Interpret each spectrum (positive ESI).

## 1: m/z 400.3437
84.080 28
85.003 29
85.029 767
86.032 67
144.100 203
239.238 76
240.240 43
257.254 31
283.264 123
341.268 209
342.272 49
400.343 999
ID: Composition C23H46NO4+; not identified further. (p = 1.00). Retention 444 s.
Peak assignments: 85.029: C4H5O2+; 239.238: C16H31O+; 283.264: C18H35O2+; 400.343: precursor

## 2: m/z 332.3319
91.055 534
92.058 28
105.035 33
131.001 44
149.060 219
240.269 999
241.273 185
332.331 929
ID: Composition C23H42N+; not identified further. Class: Benzene and substituted derivatives. (p = 1.00). Retention 456 s.
Peak assignments: 91.055: C7H7+; 240.269: C16H34N+; 332.331: precursor

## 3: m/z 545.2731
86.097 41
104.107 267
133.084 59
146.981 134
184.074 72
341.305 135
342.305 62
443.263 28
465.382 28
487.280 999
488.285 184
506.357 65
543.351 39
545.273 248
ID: Not annotated. Retention 459 s.

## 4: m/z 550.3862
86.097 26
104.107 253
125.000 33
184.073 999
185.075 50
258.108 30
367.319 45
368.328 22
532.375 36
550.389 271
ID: lysophosphatidylcholine; LPC 20:1; C28H56NO7P; [M+H]+. Retention 470 s.
Peak assignments: 104.107: C5H14NO+; 184.073: C5H15NO4P+; 550.389: precursor

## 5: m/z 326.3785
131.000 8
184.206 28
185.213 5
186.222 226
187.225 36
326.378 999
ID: Didecyl-dimethylammonium, CCCCCCCCCC[N+](C)(C)CCCCCCCCCC or a close isomer (C22H48N, [M]+). Class: Organonitrogen compounds. (p = 0.96). Retention 478 s.
Peak assignments: 184.206: C12H26N+; 186.222: C12H28N+; 326.378: precursor
Structure candidates for C22H48N [M]+, most likely first: Didecyl-dimethylammonium, CCCCCCCCCC[N+](C)(C)CCCCCCCCCC 96%; other 4%

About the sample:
Source given for the study: food metagenome
Acquired on: maXis
Material: sockeye
Data set: GFOP - subsets - Qemistree
